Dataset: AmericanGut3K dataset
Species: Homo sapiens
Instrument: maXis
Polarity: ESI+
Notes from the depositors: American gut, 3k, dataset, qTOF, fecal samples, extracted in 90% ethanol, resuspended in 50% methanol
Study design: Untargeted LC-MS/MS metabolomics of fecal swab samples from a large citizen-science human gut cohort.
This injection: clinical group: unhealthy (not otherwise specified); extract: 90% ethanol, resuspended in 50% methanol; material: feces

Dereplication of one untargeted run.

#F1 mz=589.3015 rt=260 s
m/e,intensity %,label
466.232,100.00,C26H32N3O5+
589.303,99.27,C33H41N4O6+ (precursor)
465.222,70.07,C26H31N3O5+•
299.139,56.69,C17H19N2O3+
464.215,52.59,C26H30N3O5+
346.188,50.73,C19H26N2O4+•
333.184,31.59,C23H25O2+
406.213,26.76,
348.205,25.27,C22H26N3O+
467.237,23.79,
347.193,20.07,
407.214,19.70,
587.293,15.43,
421.234,14.31,C22H33N2O6+
334.184,12.83,
447.221,12.27,C22H31N4O6+
392.202,10.22,C28H26NO+
240.122,9.85,C12H18NO4+
362.224,9.85,
249.130,9.67,
318.161,8.55,
405.203,8.55,C21H29N2O6+
Annotation: Ion C33H41N4O6+, likely [M+H]+ of C33H40N4O6; structure open. Likely class: Tetrapyrroles and derivatives.

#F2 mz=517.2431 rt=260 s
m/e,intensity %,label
517.244,100.00,C28H37O9+ (precursor)
439.212,38.53,C26H31O6+ (C2H6O3 lost)
457.220,27.66,C26H33O7+ (C2H4O2 lost)
397.201,25.59,C24H29O5+
421.203,24.73,
245.115,24.26,C15H17O3+
415.212,23.55,C24H31O6+
185.096,20.12,C13H13O+
351.197,19.97,
379.188,17.43,C24H27O4+
440.213,14.14,
199.113,12.72,
458.224,11.77,
249.127,11.02,C18H17O+
243.103,10.55,
403.189,9.84,C26H27O4+
173.095,9.75,C12H13O+
375.191,9.33,
233.133,9.09,C18H17+
247.136,9.05,
335.161,8.62,
283.134,8.58,
Annotation: Ion C28H37O9+, likely [M+H]+ of C28H36O9; structure open.

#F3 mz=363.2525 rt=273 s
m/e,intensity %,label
299.236,100.00,C21H31O+ (CH2O2 + H2O lost)
345.243,83.59,C22H33O3+ (H2O lost)
327.232,64.79,C22H31O2+ (2 H2O lost)
281.228,17.87,
300.239,17.72,
253.194,15.55,C19H25+
328.235,13.76,
346.243,12.68,
271.206,9.80,C19H27O+ (C3H8O3 lost)
363.250,8.94,C22H35O4+ (precursor)
157.100,8.67,C12H13+
159.118,8.19,
165.126,6.09,C11H17O+
301.240,6.06,
173.134,5.35,
282.228,5.35,
199.153,5.09,
309.224,5.09,
272.211,4.45,
185.130,4.26,
187.148,4.23,C14H19+
283.239,4.08,
Annotation: Ion C22H35O4+, likely [M+H]+ of C22H34O4; structure open.

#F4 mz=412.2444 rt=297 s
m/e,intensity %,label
271.228,100.00,
171.136,71.63,
172.142,63.23,
412.246,63.23,C18H39NO7P+ (precursor)
410.323,27.73,
394.228,20.64,
111.115,17.42,
391.142,17.42,
285.263,16.13,
352.196,15.81,
173.143,15.48,
271.195,15.48,
351.190,15.48,
360.992,15.48,
314.391,15.16,
270.807,12.90,
395.271,12.26,
294.682,11.61,
141.023,10.97,
142.018,10.32,
279.181,10.32,C16H25NO3+•
295.180,10.00,
Annotation: Level 3: LPE 13:0 | C18H38NO7P | [M+H]+.

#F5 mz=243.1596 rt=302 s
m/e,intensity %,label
123.117,100.00,C9H15+
81.070,51.12,C6H9+
243.162,11.44,
85.063,8.15,
95.085,7.45,C7H11+
128.063,5.03,
201.185,4.68,
198.192,4.51,
122.859,4.16,
Annotation: Ion C13H23O4+, likely [M+H]+ of C13H22O4; structure open.

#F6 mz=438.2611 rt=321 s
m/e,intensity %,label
297.242,100.00,C18H33O3+
438.261,50.73,C20H41NO7P+ (precursor)
299.256,37.33,
298.248,26.37,
420.251,20.86,C20H39NO6P+ (H2O lost)
377.213,10.86,
216.059,9.50,
107.085,6.19,C8H11+
136.119,6.11,
203.180,5.26,C15H23+
173.019,5.09,
421.221,5.09,
149.131,4.83,C11H17+
155.007,4.83,
423.172,4.41,
266.256,4.16,
197.024,4.07,
421.262,4.07,
Annotation: [M+H]+ of LPE 15:1, C20H40NO7P (rule-based lipid annotation). The chain is known only by its carbons and double bonds.

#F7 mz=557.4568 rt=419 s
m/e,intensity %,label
557.458,100.00,C36H61O4+ (precursor)
279.231,44.41,C18H31O2+
109.100,24.38,C8H13+
255.232,24.02,C16H31O2+
554.880,21.36,
447.344,19.59,C28H47O4+
291.233,19.06,
554.372,19.06,
81.069,10.55,C6H9+
135.115,10.46,
223.167,10.37,
555.335,10.19,
189.161,8.86,
259.240,8.86,
89.059,8.33,
539.448,8.25,
555.375,8.07,
175.151,7.80,
305.245,7.80,C20H33O2+
433.330,7.62,C27H45O4+
133.094,7.18,
499.320,7.09,
Annotation: The ion is C36H61O4+.

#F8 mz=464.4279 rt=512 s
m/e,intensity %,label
447.403,100.00,C26H55O5+ (NH3 lost)
311.293,37.21,
195.122,37.06,C8H19O5+
89.058,23.60,
448.410,18.26,
403.378,13.46,C24H51O4+ (C2H7NO lost)
151.098,10.67,
312.306,8.80,
177.109,7.20,
93.071,6.53,
85.101,6.27,C6H13+
404.381,5.60,
449.410,5.33,
215.201,5.20,C13H27O2+
445.373,5.07,
107.085,4.93,C8H11+
126.020,4.67,
95.086,4.53,C7H11+
284.259,4.40,
Annotation: Ion C26H58NO5+, likely [M+NH4]+ of C26H54O5; structure open.
Structure candidates for C26H54O5 [M+NH4]+, most likely first: 2-[2-[2-(2-octadecoxyethoxy)ethoxy]ethoxy]ethanol, CCCCCCCCCCCCCCCCCCOCCOCCOCCOCCO (41%); other (59%)

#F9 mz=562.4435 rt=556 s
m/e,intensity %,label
562.443,100.00,C32H61NNaO5+ (precursor)
310.309,93.41,C20H40NO+
282.280,87.35,C18H36NO+
559.386,26.46,
560.378,15.95,
560.490,13.82,
281.292,12.26,
311.310,11.48,
126.068,10.50,
125.082,10.31,
327.344,9.73,
345.272,9.73,
559.484,9.34,
544.495,9.14,
560.439,9.14,
515.323,8.75,
309.323,8.17,
137.105,7.98,
175.130,7.98,
95.081,6.62,
122.107,6.62,
264.260,6.23,
Annotation: Ion C32H61NNaO5+, likely [M+Na]+ of C32H61NO5; structure open. Likely class: Carboxylic acids and derivatives. Another ion of the same compound would help confirm this.
